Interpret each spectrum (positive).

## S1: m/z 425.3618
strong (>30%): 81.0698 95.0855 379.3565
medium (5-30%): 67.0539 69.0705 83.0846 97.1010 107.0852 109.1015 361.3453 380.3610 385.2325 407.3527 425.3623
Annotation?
Likely formula C26H48O4 ([M+H]+, ion C26H49O4+). Elutes at 10.8 min.
Peaks:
  67.0539 = C5H7+
  69.0705 = C5H9+
  81.0698 = C6H9+
  83.0846 = C6H11+
  95.0855 = C7H11+
  97.1010 = C7H13+
  107.0852 = C8H11+
  109.1015 = C8H13+
  361.3453 = C25H45O+
  379.3565 = C25H47O2+
  407.3527 = C26H47O3+
  425.3623 = C26H49O4+ precursor

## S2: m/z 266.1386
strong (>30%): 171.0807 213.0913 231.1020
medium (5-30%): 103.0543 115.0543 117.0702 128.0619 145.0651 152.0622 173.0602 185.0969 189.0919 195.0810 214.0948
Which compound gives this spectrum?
Likely formula C14H16O4 ([M+NH4]+, ion C14H20NO4+). Elutes at 8.2 min.
Peaks:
  103.0543 = C8H7+
  115.0543 = C9H7+
  117.0702 = C9H9+
  145.0651 = C10H9O+
  171.0807 = C12H11O+
  173.0602 = C11H9O2+
  185.0969 = C13H13O+
  189.0919 = C12H13O2+
  195.0810 = C14H11O+
  213.0913 = C14H13O2+
  231.1020 = C14H15O3+
Structure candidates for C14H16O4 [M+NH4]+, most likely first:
  0.18 8-hydroxy-3-(4-oxopentyl)-3,4-dihydroisochromen-1-one, CC(=O)CCCC1Cc2cccc(O)c2C(=O)O1
  0.82 none of these

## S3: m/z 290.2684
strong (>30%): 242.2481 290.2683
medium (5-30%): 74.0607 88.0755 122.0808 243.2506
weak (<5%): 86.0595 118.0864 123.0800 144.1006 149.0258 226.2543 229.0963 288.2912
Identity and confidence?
Ion formula probably C16H36NO3+. Elutes at 8.0 min.
Peaks:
  74.0607 = C3H8NO+
  86.0595 = C4H8NO+
  88.0755 = C4H10NO+
  118.0864 = C5H12NO2+
  122.0808 = C4H12NO3+
  123.0800 = C8H11O+
  242.2481 = C15H32NO+
  290.2683 = C16H36NO3+ precursor

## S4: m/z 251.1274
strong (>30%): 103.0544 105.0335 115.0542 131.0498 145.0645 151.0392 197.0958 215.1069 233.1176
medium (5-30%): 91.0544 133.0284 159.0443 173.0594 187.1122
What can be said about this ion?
Likely formula C14H18O4 ([M+H]+, ion C14H19O4+). Elutes at 7.9 min.
Peaks:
  91.0544 = C7H7+
  103.0544 = C8H7+
  105.0335 = C7H5O+
  115.0542 = C9H7+
  131.0498 = C9H7O+
  133.0284 = C8H5O2+
  145.0645 = C10H9O+
  151.0392 = C8H7O3+
  173.0594 = C11H9O2+
  187.1122 = C13H15O+
  197.0958 = C14H13O+
  215.1069 = C14H15O2+
  233.1176 = C14H17O3+
Structure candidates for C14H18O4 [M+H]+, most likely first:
  0.17 8-hydroxy-3-(4-hydroxypentyl)-3,4-dihydroisochromen-1-one, CC(O)CCCC1Cc2cccc(O)c2C(=O)O1
  0.83 none of these

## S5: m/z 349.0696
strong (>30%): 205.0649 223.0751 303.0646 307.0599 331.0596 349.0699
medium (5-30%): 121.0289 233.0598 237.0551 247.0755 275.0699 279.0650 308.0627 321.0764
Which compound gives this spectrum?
Likely formula C20H12O6 ([M+H]+, ion C20H13O6+). Elutes at 9.1 min.
Peaks:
  121.0289 = C7H5O2+
  205.0649 = C15H9O+
  233.0598 = C16H9O2+
  237.0551 = C15H9O3+
  247.0755 = C17H11O2+
  275.0699 = C18H11O3+
  279.0650 = C17H11O4+
  303.0646 = C19H11O4+
  307.0599 = C18H11O5+
  321.0764 = C19H13O5+
  331.0596 = C20H11O5+
  349.0699 = C20H13O6+ precursor

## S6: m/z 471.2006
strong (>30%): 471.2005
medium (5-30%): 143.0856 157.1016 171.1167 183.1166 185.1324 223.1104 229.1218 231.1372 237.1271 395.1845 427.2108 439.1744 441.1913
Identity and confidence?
Ion formula C26H31O8+; adduct and structure open. Elutes at 9.5 min.
Peaks:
  143.0856 = C11H11+
  157.1016 = C12H13+
  171.1167 = C13H15+
  183.1166 = C14H15+
  185.1324 = C14H17+
  229.1218 = C15H17O2+
  231.1372 = C15H19O2+
  237.1271 = C17H17O+
  395.1845 = C24H27O5+
  427.2108 = C25H31O6+
  439.1744 = C25H27O7+
  441.1913 = C25H29O7+
  471.2005 = C26H31O8+ precursor

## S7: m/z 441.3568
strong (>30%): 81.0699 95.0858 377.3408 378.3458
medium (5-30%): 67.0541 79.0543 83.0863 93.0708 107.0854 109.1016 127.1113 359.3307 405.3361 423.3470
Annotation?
Likely formula C26H48O5 ([M+H]+, ion C26H49O5+). Elutes at 9.6 min.
Peaks:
  67.0541 = C5H7+
  79.0543 = C6H7+
  81.0699 = C6H9+
  83.0863 = C6H11+
  93.0708 = C7H9+
  95.0858 = C7H11+
  107.0854 = C8H11+
  109.1016 = C8H13+
  127.1113 = C8H15O+
  359.3307 = C25H43O+
  377.3408 = C25H45O2+
  405.3361 = C26H45O3+
  423.3470 = C26H47O4+

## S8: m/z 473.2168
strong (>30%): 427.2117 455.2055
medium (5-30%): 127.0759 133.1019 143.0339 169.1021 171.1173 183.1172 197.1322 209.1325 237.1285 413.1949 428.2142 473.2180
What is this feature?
Likely formula C26H32O8 ([M+H]+, ion C26H33O8+). Elutes at 8.9 min.
Peaks:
  127.0759 = C7H11O2+
  133.1019 = C10H13+
  143.0339 = C6H7O4+
  169.1021 = C13H13+
  171.1173 = C13H15+
  183.1172 = C14H15+
  197.1322 = C15H17+
  209.1325 = C16H17+
  237.1285 = C17H17O+
  413.1949 = C24H29O6+
  427.2117 = C25H31O6+
  455.2055 = C26H31O7+
  473.2180 = C26H33O8+ precursor

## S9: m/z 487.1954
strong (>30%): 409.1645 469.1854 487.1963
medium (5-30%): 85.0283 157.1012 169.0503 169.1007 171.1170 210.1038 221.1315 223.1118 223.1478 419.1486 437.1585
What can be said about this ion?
Ion formula C26H31O9+; adduct and structure open. Elutes at 9.3 min.
Peaks:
  85.0283 = C4H5O2+
  157.1012 = C12H13+
  169.0503 = C8H9O4+
  169.1007 = C13H13+
  171.1170 = C13H15+
  210.1038 = C15H14O+•
  223.1118 = C16H15O+
  223.1478 = C17H19+
  409.1645 = C24H25O6+
  419.1486 = C25H23O6+
  437.1585 = C25H25O7+
  469.1854 = C26H29O8+
  487.1963 = C26H31O9+ precursor

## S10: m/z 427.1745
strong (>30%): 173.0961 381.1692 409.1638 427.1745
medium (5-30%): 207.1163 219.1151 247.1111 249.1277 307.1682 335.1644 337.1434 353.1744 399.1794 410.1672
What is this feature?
Ion formula C24H27O7+; adduct and structure open. Elutes at 9.3 min.
Peaks:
  173.0961 = C12H13O+
  207.1163 = C16H15+
  247.1111 = C18H15O+
  249.1277 = C18H17O+
  307.1682 = C21H23O2+
  335.1644 = C22H23O3+
  337.1434 = C21H21O4+
  353.1744 = C22H25O4+
  381.1692 = C23H25O5+
  399.1794 = C23H27O6+
  409.1638 = C24H25O6+
  427.1745 = C24H27O7+ precursor

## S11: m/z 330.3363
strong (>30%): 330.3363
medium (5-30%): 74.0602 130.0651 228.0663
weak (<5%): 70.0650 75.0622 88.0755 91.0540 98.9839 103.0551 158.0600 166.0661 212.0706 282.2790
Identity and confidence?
Ion formula C20H44NO2+; adduct and structure open. Elutes at 9.4 min.
Peaks:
  70.0650 = C4H8N+
  74.0602 = C3H8NO+
  88.0755 = C4H10NO+
  282.2790 = C18H36NO+
  330.3363 = C20H44NO2+ precursor
Structure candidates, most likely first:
  0.11 eicosanoate, CCCCCCCCCCCCCCCCCCCC(=O)O as [M+NH4]+
  0.05 18-(2-hydroxyethylamino)octadecan-7-ol, CCCCCCC(O)CCCCCCCCCCCNCCO as [M+H]+
  0.05 18-(2-hydroxyethylamino)octadecan-1-ol, OCCCCCCCCCCCCCCCCCCNCCO as [M+H]+
  0.79 none of these

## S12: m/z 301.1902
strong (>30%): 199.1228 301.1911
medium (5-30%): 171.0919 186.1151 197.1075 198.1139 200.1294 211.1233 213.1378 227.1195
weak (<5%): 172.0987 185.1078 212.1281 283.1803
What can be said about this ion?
Likely formula C18H24N2O2 ([M+H]+, ion C18H25N2O2+). Elutes at 10.4 min.
Peaks:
  171.0919 = C11H11N2+
  185.1078 = C12H13N2+
  186.1151 = C12H14N2+•
  197.1075 = C13H13N2+
  199.1228 = C13H15N2+
  211.1233 = C14H15N2+
  213.1378 = C14H17N2+
  283.1803 = C18H23N2O+
  301.1911 = C18H25N2O2+ precursor

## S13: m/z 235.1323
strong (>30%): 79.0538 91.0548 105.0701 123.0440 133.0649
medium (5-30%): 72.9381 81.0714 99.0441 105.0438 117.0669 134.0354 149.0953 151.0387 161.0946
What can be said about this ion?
Ion formula C14H19O3+; adduct and structure open. Elutes at 10.6 min.
Peaks:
  79.0538 = C6H7+
  91.0548 = C7H7+
  99.0441 = C5H7O2+
  105.0701 = C8H9+
  123.0440 = C7H7O2+
  133.0649 = C9H9O+
  134.0354 = C8H6O2+•
  149.0953 = C10H13O+
  151.0387 = C8H7O3+

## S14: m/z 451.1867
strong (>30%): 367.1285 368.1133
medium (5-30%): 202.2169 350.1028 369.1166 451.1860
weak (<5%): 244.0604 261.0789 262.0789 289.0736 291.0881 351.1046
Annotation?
Not annotated. Elutes at 8.2 min.

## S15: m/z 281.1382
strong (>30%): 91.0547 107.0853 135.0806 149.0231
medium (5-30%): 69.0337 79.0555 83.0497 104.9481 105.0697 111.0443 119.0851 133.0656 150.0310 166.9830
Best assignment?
Ion formula C15H21O5+; adduct and structure open. Elutes at 9.7 min.
Peaks:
  69.0337 = C4H5O+
  83.0497 = C5H7O+
  91.0547 = C7H7+
  105.0697 = C8H9+
  107.0853 = C8H11+
  111.0443 = C6H7O2+
  119.0851 = C9H11+
  133.0656 = C9H9O+
  135.0806 = C9H11O+
  149.0231 = C8H5O3+
  150.0310 = C8H6O3+•

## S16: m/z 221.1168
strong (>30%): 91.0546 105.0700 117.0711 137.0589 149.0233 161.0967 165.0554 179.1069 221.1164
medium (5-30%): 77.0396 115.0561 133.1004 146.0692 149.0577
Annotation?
Likely formula C13H16O3 ([M+H]+, ion C13H17O3+). Elutes at 11.1 min.
Peaks:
  77.0396 = C6H5+
  91.0546 = C7H7+
  105.0700 = C8H9+
  133.1004 = C10H13+
  137.0589 = C8H9O2+
  149.0233 = C8H5O3+
  161.0967 = C11H13O+
  165.0554 = C9H9O3+
  179.1069 = C11H15O2+
  221.1164 = C13H17O3+ precursor

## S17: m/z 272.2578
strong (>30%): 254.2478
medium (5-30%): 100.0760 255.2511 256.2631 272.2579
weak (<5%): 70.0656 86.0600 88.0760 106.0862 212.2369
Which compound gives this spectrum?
Likely formula C16H33NO2 ([M+H]+, ion C16H34NO2+). Elutes at 8.0 min.
Peaks:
  86.0600 = C4H8NO+
  88.0760 = C4H10NO+
  100.0760 = C5H10NO+
  106.0862 = C4H12NO2+
  254.2478 = C16H32NO+
  272.2579 = C16H34NO2+ precursor
Structure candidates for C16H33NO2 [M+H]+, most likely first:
  0.11 CCCCCCCCCCCCN1CCOC(O)C1 (in silico)
  0.89 none of these

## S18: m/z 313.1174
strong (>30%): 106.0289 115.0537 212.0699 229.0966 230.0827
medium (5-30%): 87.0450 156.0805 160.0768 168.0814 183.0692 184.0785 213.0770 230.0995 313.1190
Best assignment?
Ion formula C17H17N2O4+; adduct and structure open. May be an in-source fragment. Elutes at 8.1 min.
Peaks:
  87.0450 = C4H7O2+
  106.0289 = C6H4NO+
  115.0537 = C9H7+
  156.0805 = C11H10N+
  160.0768 = C10H10NO+
  168.0814 = C12H10N+
  212.0699 = C13H10NO2+
  229.0966 = C13H13N2O2+
  313.1190 = C17H17N2O4+ precursor

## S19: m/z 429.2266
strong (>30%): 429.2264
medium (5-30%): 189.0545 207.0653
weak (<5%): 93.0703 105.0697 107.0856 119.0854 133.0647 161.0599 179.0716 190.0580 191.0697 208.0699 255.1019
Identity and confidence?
Ion formula C25H33O6+; adduct and structure open. Elutes at 9.2 min.
Peaks:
  93.0703 = C7H9+
  105.0697 = C8H9+
  107.0856 = C8H11+
  119.0854 = C9H11+
  133.0647 = C9H9O+
  161.0599 = C10H9O2+
  189.0545 = C11H9O3+
  191.0697 = C11H11O3+
  207.0653 = C11H11O4+
  255.1019 = C16H15O3+
  429.2264 = C25H33O6+ precursor

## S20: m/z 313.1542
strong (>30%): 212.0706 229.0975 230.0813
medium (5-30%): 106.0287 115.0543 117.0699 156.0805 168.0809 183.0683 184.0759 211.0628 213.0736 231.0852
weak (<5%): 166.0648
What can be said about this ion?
Likely formula C18H20N2O3 ([M+H]+, ion C18H21N2O3+). Elutes at 8.0 min.
Peaks:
  106.0287 = C6H4NO+
  115.0543 = C9H7+
  117.0699 = C9H9+
  156.0805 = C11H10N+
  166.0648 = C12H8N+
  168.0809 = C12H10N+
  184.0759 = C12H10NO+
  212.0706 = C13H10NO2+
  229.0975 = C13H13N2O2+
  230.0813 = C13H12NO3+
Structure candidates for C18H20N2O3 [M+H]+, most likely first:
  0.15 CC(C)CC(=O)NC(=O)c1c[nH]c(Cc2ccccc2)cc1=O (in silico)
  0.85 none of these

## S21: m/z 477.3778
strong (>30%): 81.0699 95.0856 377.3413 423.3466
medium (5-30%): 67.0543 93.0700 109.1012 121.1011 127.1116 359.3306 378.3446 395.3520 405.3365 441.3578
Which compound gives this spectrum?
Likely formula C26H52O7 ([M+H]+, ion C26H53O7+). Elutes at 9.6 min.
Peaks:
  67.0543 = C5H7+
  81.0699 = C6H9+
  93.0700 = C7H9+
  95.0856 = C7H11+
  109.1012 = C8H13+
  121.1011 = C9H13+
  127.1116 = C8H15O+
  359.3306 = C25H43O+
  377.3413 = C25H45O2+
  395.3520 = C25H47O3+
  405.3365 = C26H45O3+
  423.3466 = C26H47O4+
  441.3578 = C26H49O5+

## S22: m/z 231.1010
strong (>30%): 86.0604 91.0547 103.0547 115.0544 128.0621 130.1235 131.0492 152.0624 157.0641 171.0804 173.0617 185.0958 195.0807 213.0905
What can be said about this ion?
Likely formula C14H14O3 ([M+H]+, ion C14H15O3+). Elutes at 8.1 min.
Peaks:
  91.0547 = C7H7+
  103.0547 = C8H7+
  115.0544 = C9H7+
  128.0621 = C10H8+•
  131.0492 = C9H7O+
  152.0624 = C12H8+•
  157.0641 = C11H9O+
  171.0804 = C12H11O+
  185.0958 = C13H13O+
  195.0807 = C14H11O+
  213.0905 = C14H13O2+

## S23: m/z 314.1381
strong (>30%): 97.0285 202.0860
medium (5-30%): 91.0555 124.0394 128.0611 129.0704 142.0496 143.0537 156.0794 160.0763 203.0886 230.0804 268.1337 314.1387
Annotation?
Likely formula C18H19NO4 ([M+H]+, ion C18H20NO4+). Elutes at 8.3 min.
Peaks:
  97.0285 = C5H5O2+
  124.0394 = C6H6NO2+
  129.0704 = C10H9+
  142.0496 = C6H8NO3+
  160.0763 = C10H10NO+
  202.0860 = C12H12NO2+
  230.0804 = C13H12NO3+
  268.1337 = C17H18NO2+
  314.1387 = C18H20NO4+ precursor

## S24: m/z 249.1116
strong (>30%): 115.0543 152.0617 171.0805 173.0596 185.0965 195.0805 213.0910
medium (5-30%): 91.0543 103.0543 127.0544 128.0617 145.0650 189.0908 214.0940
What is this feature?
Likely formula C14H16O4 ([M+H]+, ion C14H17O4+). Class: Benzopyrans. Elutes at 8.1 min.
Peaks:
  91.0543 = C7H7+
  103.0543 = C8H7+
  115.0543 = C9H7+
  127.0544 = C10H7+
  128.0617 = C10H8+•
  145.0650 = C10H9O+
  152.0617 = C12H8+•
  171.0805 = C12H11O+
  173.0596 = C11H9O2+
  185.0965 = C13H13O+
  189.0908 = C12H13O2+
  195.0805 = C14H11O+
  213.0910 = C14H13O2+
Structure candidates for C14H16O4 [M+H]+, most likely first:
  0.17 8-hydroxy-3-(4-oxopentyl)-3,4-dihydroisochromen-1-one, CC(=O)CCCC1Cc2cccc(O)c2C(=O)O1
  0.83 none of these

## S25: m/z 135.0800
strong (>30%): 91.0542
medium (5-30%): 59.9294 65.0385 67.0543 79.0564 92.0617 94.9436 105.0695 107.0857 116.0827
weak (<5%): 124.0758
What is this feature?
Ion formula C9H11O+; adduct and structure open. Class: Benzene and substituted derivatives. Elutes at 9.7 min.
Peaks:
  65.0385 = C5H5+
  67.0543 = C5H7+
  91.0542 = C7H7+
  92.0617 = C7H8+•
  105.0695 = C8H9+
  107.0857 = C8H11+

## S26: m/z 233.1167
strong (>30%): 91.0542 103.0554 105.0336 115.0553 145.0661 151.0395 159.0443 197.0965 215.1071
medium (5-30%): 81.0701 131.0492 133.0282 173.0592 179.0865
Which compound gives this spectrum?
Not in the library, but it fragments like 8-hydroxy-3-(4-hydroxypentyl)-3,4-dihydroisochromen-1-one (CC(O)CCCC1Cc2cccc(O)c2C(=O)O1) offset by -18.0106 = -H2O. Ion formula C14H17O3+. Treat the relationship as a lead only. Elutes at 8.0 min.
Peaks:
  105.0336 = C7H5O+
  115.0553 = C9H7+
  131.0492 = C9H7O+
  133.0282 = C8H5O2+
  151.0395 = C8H7O3+
  159.0443 = C10H7O2+
  173.0592 = C11H9O2+
  179.0865 = C14H11+
  197.0965 = C14H13O+
  215.1071 = C14H15O2+

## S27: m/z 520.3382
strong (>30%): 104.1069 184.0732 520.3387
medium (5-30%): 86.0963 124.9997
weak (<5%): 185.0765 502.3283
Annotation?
LPC 18:2, C26H50NO7P, [M+H]+; lysophosphatidylcholine by its class-specific fragments. Elutes at 11.1 min.
Peaks:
  86.0963 = C5H12N+
  104.1069 = C5H14NO+
  124.9997 = C2H6O4P+
  184.0732 = C5H15NO4P+
  502.3283 = C26H49NO6P+
  520.3387 = C26H51NO7P+ precursor

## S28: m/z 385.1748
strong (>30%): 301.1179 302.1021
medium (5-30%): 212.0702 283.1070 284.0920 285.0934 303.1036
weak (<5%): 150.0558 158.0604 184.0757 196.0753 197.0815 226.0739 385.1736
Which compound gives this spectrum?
Likely formula C21H24N2O5 ([M+H]+, ion C21H25N2O5+). Elutes at 8.1 min.
Peaks:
  158.0604 = C10H8NO+
  196.0753 = C13H10NO+
  212.0702 = C13H10NO2+
  283.1070 = C16H15N2O3+
  284.0920 = C16H14NO4+
  301.1179 = C16H17N2O4+
  302.1021 = C16H16NO5+
  385.1736 = C21H25N2O5+ precursor

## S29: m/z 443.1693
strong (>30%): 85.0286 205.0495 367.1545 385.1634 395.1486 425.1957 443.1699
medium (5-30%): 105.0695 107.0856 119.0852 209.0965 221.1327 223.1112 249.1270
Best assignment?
Ion formula C24H27O8+; adduct and structure open. Elutes at 8.2 min.
Peaks:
  85.0286 = C4H5O2+
  105.0695 = C8H9+
  107.0856 = C8H11+
  119.0852 = C9H11+
  205.0495 = C11H9O4+
  209.0965 = C15H13O+
  221.1327 = C17H17+
  223.1112 = C16H15O+
  249.1270 = C18H17O+
  367.1545 = C22H23O5+
  385.1634 = C22H25O6+
  395.1486 = C23H23O6+
  443.1699 = C24H27O8+ precursor

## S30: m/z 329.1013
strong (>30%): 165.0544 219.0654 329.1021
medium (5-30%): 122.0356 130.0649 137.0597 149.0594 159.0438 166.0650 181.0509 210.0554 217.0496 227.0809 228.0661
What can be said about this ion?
Ion formula C18H17O6+; adduct and structure open. Elutes at 8.3 min.
Peaks:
  122.0356 = C7H6O2+•
  137.0597 = C8H9O2+
  149.0594 = C9H9O2+
  159.0438 = C10H7O2+
  165.0544 = C9H9O3+
  217.0496 = C12H9O4+
  219.0654 = C12H11O4+
  329.1021 = C18H17O6+ precursor

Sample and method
Source: Talaromyces amestolkiae
MS platform: impact II
Preparation in this study: Fungal extracts analyzed on a Bruker Impact II QTOF mass spectrometer.
Material: fungal extract
Title: Set of Amazonian fungal strains part 3
